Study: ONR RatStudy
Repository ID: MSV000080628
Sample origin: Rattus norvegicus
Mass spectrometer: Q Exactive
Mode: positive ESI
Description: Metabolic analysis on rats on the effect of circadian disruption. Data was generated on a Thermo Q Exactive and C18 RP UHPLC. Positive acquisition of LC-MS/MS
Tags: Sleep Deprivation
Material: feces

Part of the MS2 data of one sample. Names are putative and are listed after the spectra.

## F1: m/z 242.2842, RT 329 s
57.070 (36, C4H9+), 58.074 (2), 69.070 (1), 71.086 (29, C5H11+), 72.089 (2), 85.101 (18, C6H13+), 86.105 (1), 200.201 (7), 201.205 (2), 242.284 (100, C16H36N+ precursor)
## F2: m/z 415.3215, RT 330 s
69.070 (21, C5H9+), 81.070 (36, C6H9+), 95.086 (43, C7H11+), 107.086 (25, C8H11+), 109.101 (33, C8H13+), 119.086 (99, C9H11+), 121.101 (21), 125.060 (27, C7H9O2+), 143.070 (20, C7H11O3+), 151.075 (30, C9H11O2+), 165.091 (100, C10H13O2+), 205.122 (27, C13H17O2+), 397.312 (23, C27H41O2+ (H2O lost)), 415.324 (42, C27H43O3+ precursor)
## F3: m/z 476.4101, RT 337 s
69.070 (53, C5H9+), 81.070 (89, C6H9+), 93.070 (33, C7H9+), 95.086 (66, C7H11+), 107.085 (48, C8H11+), 109.101 (99, C8H13+), 121.101 (44), 123.117 (100, C9H15+), 133.101 (23, C10H13+), 135.117 (49, C10H15+), 147.117 (24, C11H15+), 149.133 (28, C11H17+), 153.127 (32, C10H17O+), 165.091 (66, C10H13O2+)
## F4: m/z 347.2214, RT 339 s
81.070 (9, C6H9+), 149.096 (9, C10H13O+), 165.091 (100, C10H13O2+), 166.094 (9), 177.091 (14, C11H13O2+), 177.127 (13, C12H17O+), 191.107 (10, C12H15O2+), 203.106 (59, C13H15O2+), 205.122 (14, C13H17O2+), 217.123 (12, C14H17O2+), 311.200 (16, C21H27O2+ (2 H2O lost)), 329.211 (34, C21H29O3+ (H2O lost)), 330.214 (10), 347.220 (23, C21H31O4+ precursor)
## F5: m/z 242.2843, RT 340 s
57.070 (35, C4H9+), 58.074 (1), 69.070 (1), 71.086 (29, C5H11+), 72.089 (2), 81.070 (2), 85.101 (17, C6H13+), 86.105 (1), 95.086 (2), 197.190 (2), 226.080 (1), 242.284 (100, C16H36N+ precursor)
## F6: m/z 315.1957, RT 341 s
87.044 (9), 95.086 (4), 131.086 (3, C10H11+), 147.081 (8, C10H11O+), 149.060 (8), 171.080 (3, C12H11O+), 187.112 (100, C13H15O+), 188.115 (14), 199.111 (8, C14H15O+), 213.127 (6, C15H17O+), 227.143 (8, C16H19O+ (C4H8O2 lost)), 269.190 (13, C19H25O+ (CH2O2 lost)), 270.193 (4), 315.195 (76, C20H27O3+ precursor)
## F7: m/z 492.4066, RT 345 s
57.070 (40, C4H9+), 69.070 (53, C5H9+), 71.086 (29, C5H11+), 81.070 (40, C6H9+), 89.060 (41), 95.086 (39, C7H11+), 109.101 (48, C8H13+), 123.117 (27, C9H15+), 133.086 (33), 141.073 (42), 149.096 (34, C10H13O+), 167.070 (100, C9H11O3+), 429.336 (85, C28H45O3+ (C2H9NO lost)), 447.348 (31, C28H47O4+ (C2H7N lost))
## F8: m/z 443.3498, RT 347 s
69.070 (10, C5H9+), 71.086 (7, C5H11+), 81.070 (44, C6H9+), 83.086 (6, C6H11+), 95.086 (23, C7H11+), 109.101 (14, C8H13+), 121.101 (9), 123.117 (7, C9H15+), 137.132 (14, C10H17+), 149.096 (15, C10H13O+), 165.091 (100, C10H13O2+), 166.094 (9), 205.122 (16, C13H17O2+), 443.352 (7, C29H47O3+ precursor)

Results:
F1 (242.2842): Composition C16H36N+; not identified further. Likely class: Organonitrogen compounds. Estimated probability 1.00.
F2 (415.3215): Composition C27H43O3+; not identified further. Estimated probability 1.00.
F3 (476.4101): C30H54NO3+; most likely C30H50O3 as [M+NH4]+. No structure assigned. Likely class: Prenol lipids.
F4 (347.2214): C21H31O4+; most likely C21H30O4 as [M+H]+. No structure assigned.
Candidates for C21H30O4 [M+H]+, with the chance of each: Cc1c(C)c2c(c(C)c1O)C=CC(C)(CCCC(C)CCC(=O)O)O2 (in silico) 13%; not listed 87%
F5 (242.2843): Composition C16H36N+; not identified further. Likely class: Organonitrogen compounds.
F6 (315.1957): [M+H]+ of C20H26O3. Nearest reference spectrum 1,4a-dimethyl-9-oxo-7-propan-2-yl-3,4,10,10a-tetrahydro-2H-phenanthrene-1-carboxylic acid, C12CC(=O)c3cc(C(C)C)ccc3C1(C)CCCC2(C)C(=O)O; the fit is partial, so an isomer is as likely.
F7 (492.4066): Composition C30H54NO4+; not identified further.
F8 (443.3498): Composition C29H47O3+; not identified further. Likely class: Prenol lipids. Estimated probability 1.00.
Candidates, with the chance of each: 13'-carboxy-alpha-tocopherol, Cc1c(C)c2c(c(C)c1O)CCC(C)(CCCC(C)CCCC(C)CCCC(C)C(=O)O)O2 as [M+H-H2O]+ 14%; CC(C)=CCCC(C)=CCCC(C)=CCCC(C)(O)CCc1c(C)c(O)c(C)c(C)c1O as [M+H]+ 13%; not listed 73%
